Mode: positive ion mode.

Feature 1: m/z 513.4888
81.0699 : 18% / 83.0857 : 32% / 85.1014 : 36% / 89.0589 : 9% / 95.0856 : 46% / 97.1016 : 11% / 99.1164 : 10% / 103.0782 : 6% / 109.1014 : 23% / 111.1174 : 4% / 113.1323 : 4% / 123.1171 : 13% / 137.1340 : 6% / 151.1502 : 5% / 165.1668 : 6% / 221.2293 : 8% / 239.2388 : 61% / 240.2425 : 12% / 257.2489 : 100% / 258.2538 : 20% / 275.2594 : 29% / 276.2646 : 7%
The ion is C32H65O4+. Likely class: Fatty Acyls. RT 430 s.

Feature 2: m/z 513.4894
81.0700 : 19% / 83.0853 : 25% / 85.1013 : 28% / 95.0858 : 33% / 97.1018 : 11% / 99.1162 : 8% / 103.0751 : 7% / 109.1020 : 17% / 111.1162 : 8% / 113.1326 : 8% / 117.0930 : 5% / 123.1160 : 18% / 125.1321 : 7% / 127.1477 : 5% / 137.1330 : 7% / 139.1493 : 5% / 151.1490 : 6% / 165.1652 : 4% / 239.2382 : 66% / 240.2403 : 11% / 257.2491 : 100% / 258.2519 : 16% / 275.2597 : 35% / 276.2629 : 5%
The ion is C32H65O4+. Likely class: Fatty Acyls. RT 432 s.

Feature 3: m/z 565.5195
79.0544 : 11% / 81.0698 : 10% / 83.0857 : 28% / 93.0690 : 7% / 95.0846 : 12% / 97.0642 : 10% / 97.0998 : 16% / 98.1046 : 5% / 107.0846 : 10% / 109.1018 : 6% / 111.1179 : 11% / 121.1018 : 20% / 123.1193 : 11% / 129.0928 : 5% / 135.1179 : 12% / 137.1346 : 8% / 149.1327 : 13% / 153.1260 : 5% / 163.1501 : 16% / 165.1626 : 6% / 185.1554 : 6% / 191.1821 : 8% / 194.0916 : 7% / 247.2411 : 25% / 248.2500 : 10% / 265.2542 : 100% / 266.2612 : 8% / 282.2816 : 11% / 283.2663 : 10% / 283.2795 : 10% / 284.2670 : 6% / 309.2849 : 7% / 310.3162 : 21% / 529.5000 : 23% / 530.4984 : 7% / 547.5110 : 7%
The ion is C36H69O4+. Likely class: Fatty Acyls. RT 438 s.

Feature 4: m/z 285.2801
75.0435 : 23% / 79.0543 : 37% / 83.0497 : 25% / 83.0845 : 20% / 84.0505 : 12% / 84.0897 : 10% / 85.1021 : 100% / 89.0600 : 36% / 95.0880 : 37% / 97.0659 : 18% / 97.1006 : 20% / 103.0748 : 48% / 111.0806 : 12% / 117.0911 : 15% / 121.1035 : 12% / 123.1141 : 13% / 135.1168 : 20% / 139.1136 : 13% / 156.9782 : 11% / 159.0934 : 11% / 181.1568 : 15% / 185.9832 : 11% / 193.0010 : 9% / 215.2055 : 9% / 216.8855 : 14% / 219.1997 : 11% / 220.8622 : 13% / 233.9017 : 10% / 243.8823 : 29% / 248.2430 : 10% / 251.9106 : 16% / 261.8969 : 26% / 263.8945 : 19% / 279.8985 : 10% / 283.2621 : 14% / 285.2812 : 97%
The ion is C18H37O2+. Likely class: Fatty Acyls. RT 472 s.

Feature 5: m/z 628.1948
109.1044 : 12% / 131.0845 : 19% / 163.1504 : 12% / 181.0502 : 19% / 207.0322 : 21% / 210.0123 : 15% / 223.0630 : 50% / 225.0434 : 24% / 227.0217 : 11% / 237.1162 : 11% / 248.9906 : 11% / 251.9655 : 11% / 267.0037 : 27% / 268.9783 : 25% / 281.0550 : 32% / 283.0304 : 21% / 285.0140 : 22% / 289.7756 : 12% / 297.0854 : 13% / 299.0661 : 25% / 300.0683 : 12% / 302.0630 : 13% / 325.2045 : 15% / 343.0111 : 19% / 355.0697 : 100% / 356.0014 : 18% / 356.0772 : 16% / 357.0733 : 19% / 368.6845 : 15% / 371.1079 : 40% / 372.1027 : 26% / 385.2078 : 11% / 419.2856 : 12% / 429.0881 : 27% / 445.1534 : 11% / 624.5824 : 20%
Unknown. RT 475 s.

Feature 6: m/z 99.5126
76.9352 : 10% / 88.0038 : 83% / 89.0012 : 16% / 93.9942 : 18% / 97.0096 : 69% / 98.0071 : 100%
Unassigned. RT 488 s.

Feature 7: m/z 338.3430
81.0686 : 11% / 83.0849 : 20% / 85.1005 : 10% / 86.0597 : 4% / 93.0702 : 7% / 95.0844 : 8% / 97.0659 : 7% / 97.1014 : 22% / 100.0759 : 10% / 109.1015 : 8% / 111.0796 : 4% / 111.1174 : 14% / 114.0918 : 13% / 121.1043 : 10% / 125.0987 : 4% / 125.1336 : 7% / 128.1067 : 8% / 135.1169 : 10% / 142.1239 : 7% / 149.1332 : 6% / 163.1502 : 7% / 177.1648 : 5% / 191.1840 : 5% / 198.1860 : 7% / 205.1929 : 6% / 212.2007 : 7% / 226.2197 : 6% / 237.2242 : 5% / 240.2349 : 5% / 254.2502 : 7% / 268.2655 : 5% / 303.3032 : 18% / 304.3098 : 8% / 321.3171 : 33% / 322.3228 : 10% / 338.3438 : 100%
Main product ions: 321.3171 C22H41O+, 135.1169 C10H15+, 114.0918 C6H12NO+, 111.1174 C8H15+, 97.1014 C7H13+, 83.0849 C6H11+. C22H44NO+; most likely C22H43NO as [M+H]+. No structure assigned. Likely class: Fatty Acyls. RT 488 s.

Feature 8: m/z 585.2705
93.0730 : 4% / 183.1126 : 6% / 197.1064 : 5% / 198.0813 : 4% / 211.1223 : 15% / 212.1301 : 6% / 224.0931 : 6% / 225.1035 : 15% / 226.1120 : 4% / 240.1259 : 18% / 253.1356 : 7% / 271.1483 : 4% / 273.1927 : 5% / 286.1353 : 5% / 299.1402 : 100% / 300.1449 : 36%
No annotation. RT 501 s.

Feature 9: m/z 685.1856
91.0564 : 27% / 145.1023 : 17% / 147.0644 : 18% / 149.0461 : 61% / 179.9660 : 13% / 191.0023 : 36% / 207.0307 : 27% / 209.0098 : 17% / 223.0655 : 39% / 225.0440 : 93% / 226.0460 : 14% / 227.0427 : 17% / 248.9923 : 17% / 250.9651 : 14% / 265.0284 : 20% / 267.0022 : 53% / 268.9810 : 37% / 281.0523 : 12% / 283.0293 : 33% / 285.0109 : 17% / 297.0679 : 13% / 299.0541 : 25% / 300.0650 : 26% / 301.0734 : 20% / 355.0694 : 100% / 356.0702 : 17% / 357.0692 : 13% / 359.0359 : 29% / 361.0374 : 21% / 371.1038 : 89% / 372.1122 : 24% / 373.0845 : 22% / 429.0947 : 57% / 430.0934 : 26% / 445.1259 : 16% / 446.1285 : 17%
No confident match or formula. RT 508 s.

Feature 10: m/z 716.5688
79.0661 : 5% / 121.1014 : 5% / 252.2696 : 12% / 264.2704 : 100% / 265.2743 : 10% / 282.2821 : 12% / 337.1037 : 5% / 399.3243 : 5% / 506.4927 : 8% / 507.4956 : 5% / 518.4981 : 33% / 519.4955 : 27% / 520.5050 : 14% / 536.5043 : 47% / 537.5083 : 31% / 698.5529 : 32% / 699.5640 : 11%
Peaks explained: 536.5043 C34H66NO3+, 519.4955 C38H63+, 264.2704 C18H34N+. C40H78NO9+; most likely C40H77NO9 as [M+H]+. No structure assigned. Likely class: Sphingolipids. RT 515 s.

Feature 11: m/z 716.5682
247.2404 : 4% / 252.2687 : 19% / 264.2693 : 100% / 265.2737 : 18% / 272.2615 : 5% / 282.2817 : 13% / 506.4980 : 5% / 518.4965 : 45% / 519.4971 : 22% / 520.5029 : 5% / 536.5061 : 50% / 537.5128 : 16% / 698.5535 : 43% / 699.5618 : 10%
Main product ions: 536.5061 C34H66NO3+, 518.4965 C34H64NO2+, 264.2693 C18H34N+, 252.2687 C17H34N+. C40H78NO9+; most likely C40H77NO9 as [M+H]+. No structure assigned. Likely class: Sphingolipids. RT 516 s.

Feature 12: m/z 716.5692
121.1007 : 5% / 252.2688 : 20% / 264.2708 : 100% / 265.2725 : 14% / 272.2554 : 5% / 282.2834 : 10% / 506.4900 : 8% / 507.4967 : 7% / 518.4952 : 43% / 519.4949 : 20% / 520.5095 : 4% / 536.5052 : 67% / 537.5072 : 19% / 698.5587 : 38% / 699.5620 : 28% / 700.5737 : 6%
C40H78NO9+; most likely C40H77NO9 as [M+H]+. No structure assigned. Likely class: Sphingolipids. RT 516 s.

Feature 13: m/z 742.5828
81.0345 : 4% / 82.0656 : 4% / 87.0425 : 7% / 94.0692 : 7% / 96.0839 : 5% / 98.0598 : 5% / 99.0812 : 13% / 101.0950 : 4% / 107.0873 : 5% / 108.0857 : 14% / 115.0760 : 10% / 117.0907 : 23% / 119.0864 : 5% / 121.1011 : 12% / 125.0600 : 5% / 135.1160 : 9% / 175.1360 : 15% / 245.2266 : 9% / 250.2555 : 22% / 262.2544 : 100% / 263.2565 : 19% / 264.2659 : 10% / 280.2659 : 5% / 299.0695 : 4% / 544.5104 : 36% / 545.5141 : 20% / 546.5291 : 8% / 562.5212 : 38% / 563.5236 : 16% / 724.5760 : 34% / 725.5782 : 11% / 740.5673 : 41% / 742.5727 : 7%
C42H80NO9+; most likely C42H79NO9 as [M+H]+. No structure assigned. Likely class: Sphingolipids. RT 531 s.

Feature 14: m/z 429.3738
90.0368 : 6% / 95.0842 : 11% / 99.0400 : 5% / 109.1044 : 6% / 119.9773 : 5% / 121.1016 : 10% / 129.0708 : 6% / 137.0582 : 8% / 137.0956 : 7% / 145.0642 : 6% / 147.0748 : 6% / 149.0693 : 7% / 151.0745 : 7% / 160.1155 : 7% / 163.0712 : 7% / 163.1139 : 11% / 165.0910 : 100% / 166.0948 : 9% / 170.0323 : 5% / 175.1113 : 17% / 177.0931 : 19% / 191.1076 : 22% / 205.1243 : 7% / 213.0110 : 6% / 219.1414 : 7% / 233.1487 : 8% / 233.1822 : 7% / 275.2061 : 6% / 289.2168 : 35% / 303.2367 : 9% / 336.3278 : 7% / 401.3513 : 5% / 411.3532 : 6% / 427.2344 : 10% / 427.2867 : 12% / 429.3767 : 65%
The ion is C29H49O2+. RT 545 s.

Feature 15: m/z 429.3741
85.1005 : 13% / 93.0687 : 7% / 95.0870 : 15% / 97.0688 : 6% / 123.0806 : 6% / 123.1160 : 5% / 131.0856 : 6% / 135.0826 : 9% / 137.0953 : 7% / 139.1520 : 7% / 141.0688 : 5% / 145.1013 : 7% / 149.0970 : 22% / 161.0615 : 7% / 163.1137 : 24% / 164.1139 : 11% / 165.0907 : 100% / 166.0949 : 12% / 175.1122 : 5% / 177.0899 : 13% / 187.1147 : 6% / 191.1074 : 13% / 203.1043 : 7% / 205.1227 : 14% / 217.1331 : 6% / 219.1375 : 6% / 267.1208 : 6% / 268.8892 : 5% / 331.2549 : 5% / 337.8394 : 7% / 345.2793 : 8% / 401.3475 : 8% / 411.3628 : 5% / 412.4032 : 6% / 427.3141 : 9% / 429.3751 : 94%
The ion is C29H49O2+. RT 546 s.

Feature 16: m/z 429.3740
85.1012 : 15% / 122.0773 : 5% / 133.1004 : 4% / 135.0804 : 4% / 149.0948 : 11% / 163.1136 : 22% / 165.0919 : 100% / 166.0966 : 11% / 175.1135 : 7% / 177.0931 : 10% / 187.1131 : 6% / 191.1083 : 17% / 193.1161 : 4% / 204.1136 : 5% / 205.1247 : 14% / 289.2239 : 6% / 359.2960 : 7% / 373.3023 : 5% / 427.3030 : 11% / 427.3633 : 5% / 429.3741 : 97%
Assigned ions: 359.2960 C24H39O2+, 191.1083 C12H15O2+, 187.1131 C13H15O+, 165.0919 C10H13O2+, 135.0804 C9H11O+, 85.1012 C6H13+. The ion is C29H49O2+. RT 546 s.

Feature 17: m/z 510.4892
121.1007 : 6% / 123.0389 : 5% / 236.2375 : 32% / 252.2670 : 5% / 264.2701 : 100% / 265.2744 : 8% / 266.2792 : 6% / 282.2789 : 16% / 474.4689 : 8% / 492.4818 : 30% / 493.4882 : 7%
Lipid: Cer 32:1;O2 (C32H63NO3, [M+H]+). Sum composition; the individual chains are not resolved. RT 554 s.

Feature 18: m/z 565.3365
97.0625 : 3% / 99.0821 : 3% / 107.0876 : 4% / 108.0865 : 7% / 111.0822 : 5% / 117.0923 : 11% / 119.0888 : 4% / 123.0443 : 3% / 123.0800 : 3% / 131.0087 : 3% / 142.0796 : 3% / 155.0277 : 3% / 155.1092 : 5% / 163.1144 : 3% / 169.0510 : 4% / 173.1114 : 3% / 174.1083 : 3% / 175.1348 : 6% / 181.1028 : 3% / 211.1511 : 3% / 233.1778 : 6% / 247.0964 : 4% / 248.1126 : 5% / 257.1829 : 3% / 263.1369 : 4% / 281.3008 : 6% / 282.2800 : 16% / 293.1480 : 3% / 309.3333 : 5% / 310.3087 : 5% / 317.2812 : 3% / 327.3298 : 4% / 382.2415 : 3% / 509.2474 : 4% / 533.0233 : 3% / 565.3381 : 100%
Unassigned. RT 555 s.

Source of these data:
Species: Homo sapiens
Mass spectrometer: maXis
Material: stool
Recent antibiotic use: <1 week
Extract: ethanol extraction
Clinical group: rotavirus vaccine non-responder
Data set: CMI - UVA Fecal Metabolomics 10.11.2018
Keywords: CMI, GNPS, Fecal, Metabolomics
